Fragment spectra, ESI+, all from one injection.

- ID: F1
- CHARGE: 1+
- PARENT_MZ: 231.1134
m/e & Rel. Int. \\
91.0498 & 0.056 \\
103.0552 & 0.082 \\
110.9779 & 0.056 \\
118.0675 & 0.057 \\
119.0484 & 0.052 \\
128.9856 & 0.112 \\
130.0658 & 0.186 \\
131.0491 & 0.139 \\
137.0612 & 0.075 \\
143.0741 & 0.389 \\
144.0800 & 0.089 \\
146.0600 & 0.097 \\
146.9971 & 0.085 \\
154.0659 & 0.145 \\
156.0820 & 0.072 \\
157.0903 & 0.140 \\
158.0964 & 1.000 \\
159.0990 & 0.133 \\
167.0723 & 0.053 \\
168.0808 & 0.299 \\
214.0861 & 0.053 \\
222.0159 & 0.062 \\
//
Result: [M+H]+ of C13H14N2O2. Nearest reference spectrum Tetrahydroharman-3-carboxylic acid, c1ccc2c3c([nH]c2c1)C(C)NC(C(=O)O)C3; the fit is partial, so an isomer is as likely. Belongs to Harmala alkaloids. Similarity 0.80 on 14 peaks. Retention time: 135 s.
Annotated peaks: 130.0658 C9H8N+ | 143.0741 C10H9N+• | 146.0600 C9H8NO+ loss of C4H7NO | 154.0659 C11H8N+ loss of C2H7NO2 | 156.0820 C11H10N+ loss of C2H5NO2 | 157.0903 C11H11N+• | 158.0964 C11H12N+ loss of C2H3NO2 | 168.0808 C12H10N+ loss of CH5NO2 | 214.0861 C13H12NO2+ loss of NH3

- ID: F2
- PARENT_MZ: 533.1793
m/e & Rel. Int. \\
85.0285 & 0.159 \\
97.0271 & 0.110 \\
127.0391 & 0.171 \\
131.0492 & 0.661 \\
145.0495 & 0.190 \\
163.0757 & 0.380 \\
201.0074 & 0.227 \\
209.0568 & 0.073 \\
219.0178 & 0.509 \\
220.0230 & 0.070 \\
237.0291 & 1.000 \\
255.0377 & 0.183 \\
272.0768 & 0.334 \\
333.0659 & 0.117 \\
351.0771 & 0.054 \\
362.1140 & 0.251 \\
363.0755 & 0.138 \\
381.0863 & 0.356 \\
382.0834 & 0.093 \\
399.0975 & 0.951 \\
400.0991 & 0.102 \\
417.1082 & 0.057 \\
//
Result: No confident match or formula. Retention time: 134 s.

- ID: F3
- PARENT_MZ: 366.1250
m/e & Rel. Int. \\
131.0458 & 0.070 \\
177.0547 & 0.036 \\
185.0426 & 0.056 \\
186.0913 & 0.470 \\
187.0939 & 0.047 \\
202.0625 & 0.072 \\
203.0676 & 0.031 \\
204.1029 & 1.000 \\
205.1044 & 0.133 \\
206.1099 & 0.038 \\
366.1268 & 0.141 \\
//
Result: Unknown. Retention time: 137 s.

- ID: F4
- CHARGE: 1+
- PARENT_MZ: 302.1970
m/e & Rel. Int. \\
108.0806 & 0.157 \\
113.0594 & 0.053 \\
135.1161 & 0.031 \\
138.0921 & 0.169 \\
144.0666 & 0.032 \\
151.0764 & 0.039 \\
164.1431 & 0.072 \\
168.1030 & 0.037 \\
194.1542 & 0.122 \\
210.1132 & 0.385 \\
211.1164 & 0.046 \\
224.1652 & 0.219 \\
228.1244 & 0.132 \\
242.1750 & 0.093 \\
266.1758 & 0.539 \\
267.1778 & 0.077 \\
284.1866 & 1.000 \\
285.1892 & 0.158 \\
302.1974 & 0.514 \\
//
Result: C15H28NO5+; most likely C15H27NO5 as [M+H]+. No structure assigned. Confidence 0.95. Retention time: 134 s.
Annotated peaks: 108.0806 C7H10N+ | 113.0594 C6H9O2+ | 138.0921 C8H12NO+ | 164.1431 C11H18N+ | 194.1542 C12H20NO+ | 224.1652 C13H22NO2+ loss of C2H6O3 | 228.1244 C11H18NO4+ loss of C4H10O | 242.1750 C13H24NO3+ loss of C2H4O2 | 266.1758 C15H24NO3+ loss of 2 H2O | 284.1866 C15H26NO4+ loss of H2O | 302.1974 precursor

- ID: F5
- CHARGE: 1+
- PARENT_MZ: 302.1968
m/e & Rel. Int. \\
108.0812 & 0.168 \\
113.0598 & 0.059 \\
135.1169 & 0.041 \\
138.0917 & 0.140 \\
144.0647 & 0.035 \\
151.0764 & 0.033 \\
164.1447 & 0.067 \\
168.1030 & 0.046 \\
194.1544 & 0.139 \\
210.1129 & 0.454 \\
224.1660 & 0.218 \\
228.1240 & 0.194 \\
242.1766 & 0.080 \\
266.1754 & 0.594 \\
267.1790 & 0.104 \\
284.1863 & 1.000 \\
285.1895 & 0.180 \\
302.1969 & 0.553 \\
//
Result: C15H28NO5+; most likely C15H27NO5 as [M+H]+. No structure assigned. Confidence 0.95. Retention time: 135 s.
Annotated peaks: 108.0812 C7H10N+ | 113.0598 C6H9O2+ | 135.1169 C10H15+ | 138.0917 C8H12NO+ | 164.1447 C11H18N+ | 168.1030 C9H14NO2+ | 194.1544 C12H20NO+ | 224.1660 C13H22NO2+ loss of C2H6O3 | 228.1240 C11H18NO4+ loss of C4H10O | 242.1766 C13H24NO3+ loss of C2H4O2 | 266.1754 C15H24NO3+ loss of 2 H2O | 284.1863 C15H26NO4+ loss of H2O | 302.1969 precursor

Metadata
Source given for the study: food metagenome
MS platform: maXis
Preparation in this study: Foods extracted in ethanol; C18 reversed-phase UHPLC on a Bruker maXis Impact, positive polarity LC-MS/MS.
Dose: 1x dilution
Extract: ethanol
Method: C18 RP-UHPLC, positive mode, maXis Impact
Material: food
Project: FOOD Project - Plate 1
Keywords: Global FoodOmics, plate_1, simple and complex
MassIVE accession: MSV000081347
